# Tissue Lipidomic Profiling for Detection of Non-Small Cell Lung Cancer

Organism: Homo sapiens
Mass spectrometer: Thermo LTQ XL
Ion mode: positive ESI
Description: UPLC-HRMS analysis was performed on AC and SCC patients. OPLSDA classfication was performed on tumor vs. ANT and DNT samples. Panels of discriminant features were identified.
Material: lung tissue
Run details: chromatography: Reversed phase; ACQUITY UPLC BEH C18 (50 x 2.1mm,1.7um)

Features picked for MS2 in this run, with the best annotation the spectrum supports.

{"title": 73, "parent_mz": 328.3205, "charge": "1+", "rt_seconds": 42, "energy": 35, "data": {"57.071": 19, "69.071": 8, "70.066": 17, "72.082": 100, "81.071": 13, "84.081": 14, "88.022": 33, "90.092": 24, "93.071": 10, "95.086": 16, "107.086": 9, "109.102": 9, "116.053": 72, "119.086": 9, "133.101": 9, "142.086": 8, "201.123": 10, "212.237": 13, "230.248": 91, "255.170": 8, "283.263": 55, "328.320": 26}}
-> The ion is C20H42NO2+.
Peaks:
- m/z 328.320 precursor
- m/z 283.263 C18H35O2+ (loss of C2H7N)
- m/z 230.248 C14H32NO+ (loss of C6H10O)
- m/z 212.237 C14H30N+
- m/z 133.101 C10H13+
- m/z 119.086 C9H11+
- m/z 109.102 C8H13+
- m/z 107.086 C8H11+
- m/z 95.086 C7H11+
- m/z 93.071 C7H9+
- m/z 90.092 C4H12NO+
- m/z 84.081 C5H10N+
- m/z 81.071 C6H9+
- m/z 72.082 C4H10N+
- m/z 70.066 C4H8N+
- m/z 69.071 C5H9+

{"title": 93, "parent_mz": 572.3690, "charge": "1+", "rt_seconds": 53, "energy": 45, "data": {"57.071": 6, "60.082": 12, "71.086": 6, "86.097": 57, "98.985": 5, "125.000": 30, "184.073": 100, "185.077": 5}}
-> Level 3: LPC 22:4 | C30H54NO7P | [M+H]+.
Peaks:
- m/z 184.073 C5H15NO4P+
- m/z 125.000 C2H6O4P+
- m/z 98.985 H4O4P+
- m/z 86.097 C5H12N+
- m/z 71.086 C5H11+

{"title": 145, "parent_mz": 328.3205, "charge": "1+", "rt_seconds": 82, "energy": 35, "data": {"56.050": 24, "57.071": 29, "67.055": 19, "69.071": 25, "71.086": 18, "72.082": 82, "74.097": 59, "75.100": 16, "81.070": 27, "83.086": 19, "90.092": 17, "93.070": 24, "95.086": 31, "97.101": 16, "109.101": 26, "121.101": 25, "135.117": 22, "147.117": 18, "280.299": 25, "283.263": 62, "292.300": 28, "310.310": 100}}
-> The ion is C20H42NO2+.
Peaks:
- m/z 310.310 C20H40NO+ (loss of H2O)
- m/z 292.300 C20H38N+ (loss of 2 H2O)
- m/z 283.263 C18H35O2+ (loss of C2H7N)
- m/z 280.299 C19H38N+ (loss of CH4O2)
- m/z 147.117 C11H15+
- m/z 135.117 C10H15+
- m/z 121.101 C9H13+
- m/z 109.101 C8H13+
- m/z 97.101 C7H13+
- m/z 95.086 C7H11+
- m/z 93.070 C7H9+
- m/z 83.086 C6H11+
- m/z 81.070 C6H9+
- m/z 71.086 C5H11+
- m/z 69.071 C5H9+
- m/z 67.055 C5H7+

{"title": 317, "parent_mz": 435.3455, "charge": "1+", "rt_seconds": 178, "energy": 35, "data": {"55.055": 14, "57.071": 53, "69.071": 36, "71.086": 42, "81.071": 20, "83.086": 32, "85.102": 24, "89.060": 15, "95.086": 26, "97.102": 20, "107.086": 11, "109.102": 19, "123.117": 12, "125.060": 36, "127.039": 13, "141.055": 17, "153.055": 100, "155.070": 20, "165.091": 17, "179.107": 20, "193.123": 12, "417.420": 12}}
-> The ion is C27H47O4+.
Peaks:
- m/z 193.123 C12H17O2+
- m/z 179.107 C11H15O2+
- m/z 165.091 C10H13O2+
- m/z 155.070 C8H11O3+
- m/z 153.055 C8H9O3+
- m/z 141.055 C7H9O3+
- m/z 127.039 C6H7O3+
- m/z 125.060 C7H9O2+
- m/z 123.117 C9H15+
- m/z 109.102 C8H13+
- m/z 107.086 C8H11+
- m/z 97.102 C7H13+
- m/z 95.086 C7H11+
- m/z 85.102 C6H13+
- m/z 83.086 C6H11+
- m/z 81.071 C6H9+
- m/z 71.086 C5H11+
- m/z 69.071 C5H9+
- m/z 57.071 C4H9+
- m/z 55.055 C4H7+

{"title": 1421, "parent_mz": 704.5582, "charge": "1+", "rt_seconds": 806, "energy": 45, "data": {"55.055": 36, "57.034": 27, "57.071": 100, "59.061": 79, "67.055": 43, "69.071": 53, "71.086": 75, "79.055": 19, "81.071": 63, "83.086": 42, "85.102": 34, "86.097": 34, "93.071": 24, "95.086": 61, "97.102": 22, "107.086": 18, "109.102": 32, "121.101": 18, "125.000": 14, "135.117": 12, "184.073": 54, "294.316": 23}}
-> Lipid: PC O-31:1 (C39H78NO7P, [M+H]+).
Peaks:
- m/z 294.316 C20H40N+
- m/z 184.073 C5H15NO4P+
- m/z 135.117 C10H15+
- m/z 125.000 C2H6O4P+
- m/z 121.101 C9H13+
- m/z 109.102 C8H13+
- m/z 107.086 C8H11+
- m/z 97.102 C7H13+
- m/z 95.086 C7H11+
- m/z 93.071 C7H9+
- m/z 86.097 C5H12N+
- m/z 85.102 C6H13+
- m/z 83.086 C6H11+
- m/z 81.071 C6H9+
- m/z 79.055 C6H7+
- m/z 71.086 C5H11+
- m/z 69.071 C5H9+
- m/z 67.055 C5H7+

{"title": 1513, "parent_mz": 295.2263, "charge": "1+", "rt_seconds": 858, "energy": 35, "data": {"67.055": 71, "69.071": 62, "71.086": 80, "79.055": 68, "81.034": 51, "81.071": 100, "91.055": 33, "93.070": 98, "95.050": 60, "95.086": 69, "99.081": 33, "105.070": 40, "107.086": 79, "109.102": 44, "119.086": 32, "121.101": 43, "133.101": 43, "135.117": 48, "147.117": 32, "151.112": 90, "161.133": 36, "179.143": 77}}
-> The ion is C18H31O3+.
Peaks:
- m/z 179.143 C12H19O+
- m/z 161.133 C12H17+
- m/z 151.112 C10H15O+
- m/z 147.117 C11H15+
- m/z 135.117 C10H15+
- m/z 133.101 C10H13+
- m/z 121.101 C9H13+
- m/z 119.086 C9H11+
- m/z 109.102 C8H13+
- m/z 107.086 C8H11+
- m/z 105.070 C8H9+
- m/z 99.081 C6H11O+
- m/z 95.086 C7H11+
- m/z 95.050 C6H7O+
- m/z 93.070 C7H9+
- m/z 91.055 C7H7+
- m/z 81.071 C6H9+
- m/z 81.034 C5H5O+
- m/z 79.055 C6H7+
- m/z 71.086 C5H11+
- m/z 69.071 C5H9+
- m/z 67.055 C5H7+

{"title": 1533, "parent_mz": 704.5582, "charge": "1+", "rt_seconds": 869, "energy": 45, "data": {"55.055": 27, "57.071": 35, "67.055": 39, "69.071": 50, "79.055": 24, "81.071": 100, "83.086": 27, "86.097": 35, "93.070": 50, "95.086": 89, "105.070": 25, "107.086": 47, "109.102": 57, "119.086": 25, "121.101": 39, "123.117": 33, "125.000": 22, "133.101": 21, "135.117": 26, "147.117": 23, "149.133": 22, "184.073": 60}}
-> Lipid: PC O-31:1 (C39H78NO7P, [M+H]+).
Peaks:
- m/z 184.073 C5H15NO4P+
- m/z 149.133 C11H17+
- m/z 147.117 C11H15+
- m/z 135.117 C10H15+
- m/z 133.101 C10H13+
- m/z 125.000 C2H6O4P+
- m/z 123.117 C9H15+
- m/z 121.101 C9H13+
- m/z 119.086 C9H11+
- m/z 109.102 C8H13+
- m/z 107.086 C8H11+
- m/z 105.070 C8H9+
- m/z 95.086 C7H11+
- m/z 93.070 C7H9+
- m/z 86.097 C5H12N+
- m/z 83.086 C6H11+
- m/z 81.071 C6H9+
- m/z 79.055 C6H7+
- m/z 69.071 C5H9+
- m/z 67.055 C5H7+
- m/z 55.055 C4H7+
